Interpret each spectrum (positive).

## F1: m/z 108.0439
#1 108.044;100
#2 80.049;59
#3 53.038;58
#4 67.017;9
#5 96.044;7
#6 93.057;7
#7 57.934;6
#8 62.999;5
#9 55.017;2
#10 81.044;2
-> Ion formula C6H6NO+; adduct and structure open. Estimated probability 0.99. tR 3.9 min.
Assigned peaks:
- 53.038 = C4H5+ (loss of C2HNO)
- 67.017 = C4H3O+ (loss of C2H3N)
- 80.049 = C5H6N+ (loss of CO)
- 108.044 = C6H6NO+ (precursor)

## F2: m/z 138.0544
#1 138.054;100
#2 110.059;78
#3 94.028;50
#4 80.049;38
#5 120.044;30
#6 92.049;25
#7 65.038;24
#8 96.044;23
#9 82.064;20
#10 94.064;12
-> Ion formula C7H8NO2+; adduct and structure open. Estimated probability 1.00. tR 3.9 min.
Assigned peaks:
- 65.038 = C5H5+ (loss of C2H3NO2)
- 80.049 = C5H6N+ (loss of C2H2O2)
- 82.064 = C5H8N+ (loss of C2O2)
- 92.049 = C6H6N+ (loss of CH2O2)
- 94.028 = C5H4NO+ (loss of C2H4O)
- 94.064 = C6H8N+ (loss of CO2)
- 96.044 = C5H6NO+ (loss of C2H2O)
- 110.059 = C6H8NO+ (loss of CO)
- 120.044 = C7H6NO+ (loss of H2O)
- 138.054 = C7H8NO2+ (precursor)

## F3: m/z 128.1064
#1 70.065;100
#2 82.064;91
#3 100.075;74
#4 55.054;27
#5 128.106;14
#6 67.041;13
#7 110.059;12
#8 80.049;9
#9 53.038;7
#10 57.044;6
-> Ion formula C7H14NO+; adduct and structure open. Estimated probability 0.92. tR 4.1 min.
Assigned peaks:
- 53.038 = C4H5+ (loss of C3H9NO)
- 55.054 = C4H7+ (loss of C3H7NO)
- 70.065 = C4H8N+ (loss of C3H6O)
- 80.049 = C5H6N+ (loss of C2H8O)
- 82.064 = C5H8N+ (loss of C2H6O)
- 100.075 = C5H10NO+ (loss of C2H4)
- 128.106 = C7H14NO+ (precursor)

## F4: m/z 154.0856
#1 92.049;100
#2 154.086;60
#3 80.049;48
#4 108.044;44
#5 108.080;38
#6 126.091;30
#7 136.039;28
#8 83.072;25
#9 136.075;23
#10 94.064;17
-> Ion formula probably C8H12NO2+. Estimated probability 0.89. tR 4.0 min.
Assigned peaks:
- 80.049 = C5H6N+ (loss of C3H6O2)
- 92.049 = C6H6N+ (loss of C2H6O2)
- 94.064 = C6H8N+ (loss of C2H4O2)
- 108.044 = C6H6NO+ (loss of C2H6O)
- 108.080 = C7H10N+ (loss of CH2O2)
- 126.091 = C7H12NO+ (loss of CO)
- 136.075 = C8H10NO+ (loss of H2O)
- 154.086 = C8H12NO2+ (precursor)

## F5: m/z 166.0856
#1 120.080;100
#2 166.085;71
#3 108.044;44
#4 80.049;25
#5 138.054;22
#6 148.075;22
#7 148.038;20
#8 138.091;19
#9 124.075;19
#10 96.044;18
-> Ion formula C9H12NO2+; adduct and structure open. Estimated probability 0.99. tR 4.0 min.
Assigned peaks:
- 80.049 = C5H6N+ (loss of C4H6O2)
- 96.044 = C5H6NO+ (loss of C4H6O)
- 108.044 = C6H6NO+ (loss of C3H6O)
- 120.080 = C8H10N+ (loss of CH2O2)
- 124.075 = C7H10NO+ (loss of C2H2O)
- 138.054 = C7H8NO2+ (loss of C2H4)
- 138.091 = C8H12NO+ (loss of CO)
- 148.075 = C9H10NO+ (loss of H2O)
- 166.085 = C9H12NO2+ (precursor)

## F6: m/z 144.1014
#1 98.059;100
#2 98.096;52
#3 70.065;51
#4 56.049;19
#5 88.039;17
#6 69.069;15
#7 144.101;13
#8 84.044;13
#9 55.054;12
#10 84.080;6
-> Ion formula C7H14NO2+; adduct and structure open. Estimated probability 0.99. tR 3.9 min.
Assigned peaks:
- 55.054 = C4H7+ (loss of C3H7NO2)
- 56.049 = C3H6N+ (loss of C4H8O2)
- 69.069 = C5H9+ (loss of C2H5NO2)
- 70.065 = C4H8N+ (loss of C3H6O2)
- 84.044 = C4H6NO+ (loss of C3H8O)
- 84.080 = C5H10N+ (loss of C2H4O2)
- 88.039 = C3H6NO2+ (loss of C4H8)
- 98.059 = C5H8NO+ (loss of C2H6O)
- 98.096 = C6H12N+ (loss of CH2O2)
- 144.101 = C7H14NO2+ (precursor)

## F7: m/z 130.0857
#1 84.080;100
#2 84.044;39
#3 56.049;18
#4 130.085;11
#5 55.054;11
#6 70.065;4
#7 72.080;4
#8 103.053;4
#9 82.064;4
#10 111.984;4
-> Ion formula C6H12NO2+; adduct and structure open. Estimated probability 1.00. tR 4.0 min.
Assigned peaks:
- 55.054 = C4H7+ (loss of C2H5NO2)
- 56.049 = C3H6N+ (loss of C3H6O2)
- 70.065 = C4H8N+ (loss of C2H4O2)
- 72.080 = C4H10N+ (loss of C2H2O2)
- 84.044 = C4H6NO+ (loss of C2H6O)
- 84.080 = C5H10N+ (loss of CH2O2)
- 130.085 = C6H12NO2+ (precursor)

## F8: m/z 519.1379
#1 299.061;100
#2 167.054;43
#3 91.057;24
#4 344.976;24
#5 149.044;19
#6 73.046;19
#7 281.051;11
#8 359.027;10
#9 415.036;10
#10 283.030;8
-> No confident match or formula. tR 3.9 min.

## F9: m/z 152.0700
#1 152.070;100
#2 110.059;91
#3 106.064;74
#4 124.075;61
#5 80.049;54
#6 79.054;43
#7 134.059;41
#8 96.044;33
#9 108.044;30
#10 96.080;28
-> Ion formula C8H10NO2+; adduct and structure open. Estimated probability 1.00. tR 4.0 min.
Assigned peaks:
- 79.054 = C6H7+ (loss of C2H3NO2)
- 80.049 = C5H6N+ (loss of C3H4O2)
- 96.044 = C5H6NO+ (loss of C3H4O)
- 96.080 = C6H10N+ (loss of C2O2)
- 106.064 = C7H8N+ (loss of CH2O2)
- 108.044 = C6H6NO+ (loss of C2H4O)
- 110.059 = C6H8NO+ (loss of C2H2O)
- 124.075 = C7H10NO+ (loss of CO)
- 134.059 = C8H8NO+ (loss of H2O)
- 152.070 = C8H10NO2+ (precursor)

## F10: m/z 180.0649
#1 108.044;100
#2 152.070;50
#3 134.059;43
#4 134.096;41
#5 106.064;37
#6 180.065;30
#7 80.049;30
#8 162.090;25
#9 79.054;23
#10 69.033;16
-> Ion formula C9H10NO3+; adduct and structure open. Estimated probability 1.00. tR 4.0 min.
Structure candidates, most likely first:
- alapyridaine, CC(C(=O)[O-])[n+]1cc(O)ccc1CO as [M+H-H2O]+, p=4%
- 2-[2-formyl-5-(hydroxymethyl)pyrrol-1-yl]propanoic acid, CC(C(=O)O)n1c(C=O)ccc1CO as [M+H-H2O]+ (in silico), p=4%
- CC1C(=O)OCc2ccc(C=O)n21 as [M+H]+, p=3%
- other, p=89%
Assigned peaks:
- 69.033 = C4H5O+
- 79.054 = C6H7+
- 80.049 = C5H6N+
- 106.064 = C7H8N+ (loss of C2H2O3)
- 108.044 = C6H6NO+ (loss of C3H4O2)
- 134.059 = C8H8NO+ (loss of CH2O2)
- 152.070 = C8H10NO2+ (loss of CO)
- 180.065 = C9H10NO3+ (precursor)

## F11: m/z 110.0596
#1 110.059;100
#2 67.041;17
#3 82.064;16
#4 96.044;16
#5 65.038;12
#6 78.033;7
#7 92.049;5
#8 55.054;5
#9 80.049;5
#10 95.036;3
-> Ion formula C6H8NO+; adduct and structure open. Possibly formed in the source. Estimated probability 1.00. tR 4.1 min.
Assigned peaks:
- 55.054 = C4H7+ (loss of C2HNO)
- 65.038 = C5H5+ (loss of CH3NO)
- 78.033 = C5H4N+ (loss of CH4O)
- 80.049 = C5H6N+ (loss of CH2O)
- 82.064 = C5H8N+ (loss of CO)
- 92.049 = C6H6N+ (loss of H2O)
- 95.036 = C5H5NO+•
- 96.044 = C5H6NO+ (loss of CH2)
- 110.059 = C6H8NO+ (precursor)

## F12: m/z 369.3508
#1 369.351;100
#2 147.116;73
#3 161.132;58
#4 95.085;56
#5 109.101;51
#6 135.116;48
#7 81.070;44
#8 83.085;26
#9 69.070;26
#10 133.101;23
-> Ion formula C27H45+; adduct and structure open. Likely class: Steroids and steroid derivatives. Estimated probability 1.00. tR 4.0 min.
Structure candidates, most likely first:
- Cholestan-3-One, CC(C)CCCC(C)C1CCC2C3CCC4CC(=O)CCC4(C)C3CCC12C as [M+H-H2O]+, p=18%
- 5-beta-cholestan-3-beta,6-beta-diol, CC(C)CCCC(C)C1CCC2C3CC(O)C4CC(O)CCC4(C)C3CCC12C as [M+H-2H2O]+, p=7%
- 5beta-cholestane-3alpha,7alpha-diol, CC(C)CCCC(C)C1CCC2C3C(O)CC4CC(O)CCC4(C)C3CCC12C as [M+H-2H2O]+, p=6%
- 5alpha-Hydroxycholesterol, CC(C)CCCC(C)C1CCC2C3CCC4(O)CC(O)CCC4(C)C3CCC12C as [M+H-2H2O]+, p=6%
- CC(C)CCCC(C)C1CCC2C3CCC4CC(O)CC(O)C4(C)C3CCC12C as [M+H-2H2O]+, p=5%
- other, p=58%
Assigned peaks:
- 69.070 = C5H9+
- 81.070 = C6H9+
- 83.085 = C6H11+
- 95.085 = C7H11+
- 109.101 = C8H13+
- 133.101 = C10H13+
- 135.116 = C10H15+
- 147.116 = C11H15+
- 161.132 = C12H17+
- 369.351 = C27H45+ (precursor)

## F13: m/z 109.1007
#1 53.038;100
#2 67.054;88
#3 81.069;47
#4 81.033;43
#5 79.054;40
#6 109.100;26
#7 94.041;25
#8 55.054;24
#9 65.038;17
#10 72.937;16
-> Ion formula C8H13+; adduct and structure open. Possibly formed in the source. Estimated probability 1.00. tR 4.1 min.
Assigned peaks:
- 53.038 = C4H5+ (loss of C4H8)
- 55.054 = C4H7+ (loss of C4H6)
- 65.038 = C5H5+ (loss of C3H8)
- 67.054 = C5H7+ (loss of C3H6)
- 79.054 = C6H7+ (loss of C2H6)
- 81.069 = C6H9+ (loss of C2H4)
- 109.100 = C8H13+ (precursor)

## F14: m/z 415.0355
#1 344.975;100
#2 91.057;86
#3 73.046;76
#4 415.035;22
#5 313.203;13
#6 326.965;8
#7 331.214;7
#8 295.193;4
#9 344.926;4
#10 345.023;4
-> No confident match or formula. tR 4.0 min.

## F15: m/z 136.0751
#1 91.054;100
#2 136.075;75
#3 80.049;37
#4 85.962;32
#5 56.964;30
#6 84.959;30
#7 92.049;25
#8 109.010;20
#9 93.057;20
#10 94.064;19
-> Ion formula C8H10NO+; adduct and structure open. Estimated probability 0.98. tR 4.0 min.
Assigned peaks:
- 80.049 = C5H6N+ (loss of C3H4O)
- 91.054 = C7H7+ (loss of CH3NO)
- 92.049 = C6H6N+ (loss of C2H4O)
- 94.064 = C6H8N+ (loss of C2H2O)
- 136.075 = C8H10NO+ (precursor)

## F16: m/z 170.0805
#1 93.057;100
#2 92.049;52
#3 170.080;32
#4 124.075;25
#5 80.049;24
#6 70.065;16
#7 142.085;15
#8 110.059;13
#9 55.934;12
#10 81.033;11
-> C8H12NO3+; most likely C8H11NO3 as [M+H]+. No structure assigned. Estimated probability 0.71. tR 4.1 min.
Structure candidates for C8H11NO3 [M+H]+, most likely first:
- pyridoxine, Cc1ncc(CO)c(CO)c1O, p=12%
- 2-hydroxy-1-[1-(2-hydroxyethyl)pyrrol-2-yl]ethanone, O=C(CO)c1cccn1CCO, p=6%
- 7-(hydroxymethyl)-2,3-dihydro-1H-pyrrolizine-1,2-diol, OCc1ccn2c1C(O)C(O)C2, p=4%
- other, p=78%
Assigned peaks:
- 70.065 = C4H8N+
- 80.049 = C5H6N+ (loss of C3H6O3)
- 81.033 = C5H5O+ (loss of C3H7NO2)
- 92.049 = C6H6N+ (loss of C2H6O3)
- 93.057 = C6H7N+•
- 110.059 = C6H8NO+ (loss of C2H4O2)
- 124.075 = C7H10NO+ (loss of CH2O2)
- 142.085 = C7H12NO2+ (loss of CO)
- 170.080 = C8H12NO3+ (precursor)

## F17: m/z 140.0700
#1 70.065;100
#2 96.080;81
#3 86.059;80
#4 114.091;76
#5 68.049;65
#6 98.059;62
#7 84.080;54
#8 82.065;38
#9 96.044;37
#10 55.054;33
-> Ion formula C7H10NO2+; adduct and structure open. Estimated probability 1.00. tR 4.0 min.
Assigned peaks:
- 55.054 = C4H7+ (loss of C3H3NO2)
- 68.049 = C4H6N+ (loss of C3H4O2)
- 70.065 = C4H8N+ (loss of C3H2O2)
- 82.065 = C5H8N+ (loss of C2H2O2)
- 84.080 = C5H10N+ (loss of C2O2)
- 86.059 = C4H8NO+ (loss of C3H2O)
- 96.044 = C5H6NO+ (loss of C2H4O)
- 96.080 = C6H10N+ (loss of CO2)
- 98.059 = C5H8NO+ (loss of C2H2O)

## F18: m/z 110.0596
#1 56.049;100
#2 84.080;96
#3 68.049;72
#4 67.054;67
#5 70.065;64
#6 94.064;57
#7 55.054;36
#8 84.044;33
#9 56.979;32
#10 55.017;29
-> Ion formula C6H8NO+; adduct and structure open. Possibly formed in the source. Estimated probability 0.99. tR 4.1 min.
Assigned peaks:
- 55.017 = C3H3O+ (loss of C3H5N)
- 55.054 = C4H7+ (loss of C2HNO)
- 56.049 = C3H6N+ (loss of C3H2O)
- 67.054 = C5H7+ (loss of HNCO)
- 68.049 = C4H6N+ (loss of C2H2O)
- 84.044 = C4H6NO+ (loss of C2H2)

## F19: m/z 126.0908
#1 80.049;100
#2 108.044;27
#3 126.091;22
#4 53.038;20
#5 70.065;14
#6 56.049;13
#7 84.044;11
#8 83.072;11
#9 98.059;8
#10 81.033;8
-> Ion formula C7H12NO+; adduct and structure open. Estimated probability 0.99. tR 4.1 min.
Assigned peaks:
- 53.038 = C4H5+ (loss of C3H7NO)
- 56.049 = C3H6N+ (loss of C4H6O)
- 70.065 = C4H8N+ (loss of C3H4O)
- 80.049 = C5H6N+ (loss of C2H6O)
- 81.033 = C5H5O+ (loss of C2H7N)
- 84.044 = C4H6NO+ (loss of C3H6)
- 98.059 = C5H8NO+ (loss of C2H4)
- 126.091 = C7H12NO+ (precursor)

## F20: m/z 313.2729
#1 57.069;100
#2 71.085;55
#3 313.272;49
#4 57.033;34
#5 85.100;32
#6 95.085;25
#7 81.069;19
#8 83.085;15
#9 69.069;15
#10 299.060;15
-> Lipid MG 16:0 (C19H38O4, [M+H-H2O]+); chains and positions are not fixed. Estimated probability 0.92. tR 4.0 min.
Assigned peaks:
- 57.033 = C3H5O+
- 57.069 = C4H9+
- 69.069 = C5H9+
- 71.085 = C5H11+
- 81.069 = C6H9+
- 83.085 = C6H11+
- 85.100 = C6H13+
- 95.085 = C7H11+
- 313.272 = C19H37O3+ (precursor)

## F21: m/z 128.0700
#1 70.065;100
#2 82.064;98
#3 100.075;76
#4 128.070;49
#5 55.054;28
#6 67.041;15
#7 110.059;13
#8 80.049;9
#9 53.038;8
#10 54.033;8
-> Ion formula C6H10NO2+; adduct and structure open. Estimated probability 0.99. tR 3.9 min.
Assigned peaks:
- 53.038 = C4H5+ (loss of C2H5NO2)
- 54.033 = C3H4N+ (loss of C3H6O2)
- 55.054 = C4H7+ (loss of C2H3NO2)
- 70.065 = C4H8N+ (loss of C2H2O2)
- 80.049 = C5H6N+ (loss of CH4O2)
- 82.064 = C5H8N+ (loss of CH2O2)
- 100.075 = C5H10NO+ (loss of CO)
- 110.059 = C6H8NO+ (loss of H2O)
- 128.070 = C6H10NO2+ (precursor)

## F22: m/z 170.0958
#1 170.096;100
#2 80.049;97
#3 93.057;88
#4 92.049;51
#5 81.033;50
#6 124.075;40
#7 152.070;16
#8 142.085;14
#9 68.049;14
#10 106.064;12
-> Ion formula C12H12N+; adduct and structure open. Estimated probability 1.00. tR 4.1 min.
Assigned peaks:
- 68.049 = C4H6N+
- 80.049 = C5H6N+ (loss of C7H6)
- 92.049 = C6H6N+ (loss of C6H6)
- 93.057 = C6H7N+•
- 106.064 = C7H8N+ (loss of C5H4)
- 170.096 = C12H12N+ (precursor)

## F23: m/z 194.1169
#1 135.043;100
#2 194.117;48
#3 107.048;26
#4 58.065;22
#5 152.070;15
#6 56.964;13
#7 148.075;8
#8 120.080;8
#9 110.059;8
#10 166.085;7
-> Ion formula C11H16NO2+; adduct and structure open. Estimated probability 0.99. tR 4.0 min.
Assigned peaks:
- 58.065 = C3H8N+
- 107.048 = C7H7O+ (loss of C4H9NO)
- 110.059 = C6H8NO+ (loss of C5H8O)
- 120.080 = C8H10N+ (loss of C3H6O2)
- 135.043 = C8H7O2+ (loss of C3H9N)
- 148.075 = C9H10NO+ (loss of C2H6O)
- 152.070 = C8H10NO2+ (loss of C3H6)
- 166.085 = C9H12NO2+ (loss of C2H4)
- 194.117 = C11H16NO2+ (precursor)

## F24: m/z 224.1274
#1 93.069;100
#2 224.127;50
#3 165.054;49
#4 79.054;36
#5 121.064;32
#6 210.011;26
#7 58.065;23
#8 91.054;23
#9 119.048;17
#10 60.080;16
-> Ion formula C12H18NO3+; adduct and structure open. Estimated probability 1.00. tR 4.0 min.
Structure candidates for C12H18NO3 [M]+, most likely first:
- tyrosine betaine, C[N+](C)(C)C(Cc1ccc(O)cc1)C(=O)O, p=10%
- C[N+](C)(C)CC(OC(=O)O)c1ccccc1 (in silico), p=5%
- other, p=85%
Assigned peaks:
- 58.065 = C3H8N+
- 60.080 = C3H10N+
- 79.054 = C6H7+
- 91.054 = C7H7+
- 93.069 = C7H9+
- 119.048 = C8H7O+
- 121.064 = C8H9O+
- 165.054 = C9H9O3+ (loss of C3H9N)
- 224.127 = C12H18NO3+ (precursor)

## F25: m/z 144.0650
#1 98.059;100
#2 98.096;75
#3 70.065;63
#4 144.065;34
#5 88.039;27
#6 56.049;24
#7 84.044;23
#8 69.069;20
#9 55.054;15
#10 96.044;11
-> Ion formula C6H10NO3+; adduct and structure open. Estimated probability 0.95. tR 4.1 min.
Assigned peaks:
- 55.054 = C4H7+ (loss of C2H3NO3)
- 56.049 = C3H6N+ (loss of C3H4O3)
- 69.069 = C5H9+ (loss of CHNO3)
- 70.065 = C4H8N+ (loss of C2H2O3)
- 84.044 = C4H6NO+ (loss of C2H4O2)
- 88.039 = C3H6NO2+ (loss of C3H4O)
- 96.044 = C5H6NO+ (loss of CH4O2)
- 98.059 = C5H8NO+ (loss of CH2O2)
- 144.065 = C6H10NO3+ (precursor)

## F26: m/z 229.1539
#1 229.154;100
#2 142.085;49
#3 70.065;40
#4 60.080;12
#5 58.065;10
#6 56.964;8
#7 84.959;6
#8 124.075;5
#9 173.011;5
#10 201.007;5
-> Ion formula C11H21N2O3+; adduct and structure open. Estimated probability 1.00. tR 4.0 min.
Structure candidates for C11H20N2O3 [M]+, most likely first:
- Tmap, CC(C(=O)N1CCCC1C(=O)[O-])[N+](C)(C)C, p=30%
- other, p=70%
Assigned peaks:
- 58.065 = C3H8N+
- 60.080 = C3H10N+
- 70.065 = C4H8N+
- 124.075 = C7H10NO+
- 142.085 = C7H12NO2+ (loss of C4H9NO)
- 229.154 = C11H21N2O3+ (precursor)

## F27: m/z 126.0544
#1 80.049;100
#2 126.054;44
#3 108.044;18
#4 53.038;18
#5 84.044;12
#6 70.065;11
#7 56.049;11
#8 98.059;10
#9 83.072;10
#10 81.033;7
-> C6H8NO2+; most likely C6H7NO2 as [M+H]+. No structure assigned. Estimated probability 0.77. tR 4.0 min.
Structure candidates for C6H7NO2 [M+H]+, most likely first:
- 4-Aminocatechol, Nc1ccc(O)c(O)c1, p=12%
- 4-iminocyclohexa-1,5-diene-1,3-diol, N=C1C=CC(O)=CC1O, p=4%
- 3-aminobenzene-1,2-diol, Nc1cccc(O)c1O, p=3%
- other, p=81%
Assigned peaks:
- 53.038 = C4H5+ (loss of C2H3NO2)
- 56.049 = C3H6N+ (loss of C3H2O2)
- 70.065 = C4H8N+ (loss of C2O2)
- 80.049 = C5H6N+ (loss of CH2O2)
- 81.033 = C5H5O+ (loss of CH3NO)
- 84.044 = C4H6NO+ (loss of C2H2O)
- 98.059 = C5H8NO+ (loss of CO)
- 108.044 = C6H6NO+ (loss of H2O)
- 126.054 = C6H8NO2+ (precursor)

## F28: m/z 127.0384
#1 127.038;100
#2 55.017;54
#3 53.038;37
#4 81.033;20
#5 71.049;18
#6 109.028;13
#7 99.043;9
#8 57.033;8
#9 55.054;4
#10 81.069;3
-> Ion formula C6H7O3+; adduct and structure open. Estimated probability 0.99. tR 3.9 min.
Assigned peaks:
- 53.038 = C4H5+ (loss of C2H2O3)
- 55.017 = C3H3O+ (loss of C3H4O2)
- 55.054 = C4H7+ (loss of C2O3)
- 57.033 = C3H5O+ (loss of C3H2O2)
- 71.049 = C4H7O+ (loss of C2O2)
- 81.033 = C5H5O+ (loss of CH2O2)
- 99.043 = C5H7O2+ (loss of CO)
- 109.028 = C6H5O2+ (loss of H2O)
- 127.038 = C6H7O3+ (precursor)

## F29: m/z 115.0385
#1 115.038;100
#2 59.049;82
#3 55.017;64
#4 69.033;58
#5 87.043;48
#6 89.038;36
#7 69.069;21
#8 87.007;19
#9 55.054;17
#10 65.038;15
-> Precursor ion composition C5H7O3+; no structure assigned. tR 4.0 min.
Assigned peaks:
- 55.017 = C3H3O+ (loss of C2H4O2)
- 59.049 = C3H7O+ (loss of C2O2)
- 69.033 = C4H5O+ (loss of CH2O2)
- 87.007 = C3H3O3+ (loss of C2H4)
- 87.043 = C4H7O2+ (loss of CO)
- 115.038 = C5H7O3+ (precursor)

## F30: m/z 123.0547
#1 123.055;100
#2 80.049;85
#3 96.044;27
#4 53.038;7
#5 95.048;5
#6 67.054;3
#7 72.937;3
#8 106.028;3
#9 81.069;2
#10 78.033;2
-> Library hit: Nicotinamide; C6H6N2O; [M+H]+; NC(=O)c1cccnc1. Alternative with the same formula: Isonicotinamide (NC(=O)c1ccncc1). (Pyridines and derivatives). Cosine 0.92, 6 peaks. tR 4.0 min.
Assigned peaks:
- 53.038 = C4H5+ (loss of C2H2N2O)
- 78.033 = C5H4N+ (loss of CH3NO)
- 80.049 = C5H6N+ (loss of HNCO)
- 96.044 = C5H6NO+ (loss of HCN)
- 106.028 = C6H4NO+ (loss of NH3)
- 123.055 = C6H7N2O+ (precursor)

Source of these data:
Organism: Homo sapiens
Mass spectrometer: Orbitrap Fusion Lumos
Extract: cold ethanol protein precipitation
Group: suite 2 material C
Method: C18 HSS T3, positive mode
Material: plasma (NIST RM 8231 suite)
Dataset: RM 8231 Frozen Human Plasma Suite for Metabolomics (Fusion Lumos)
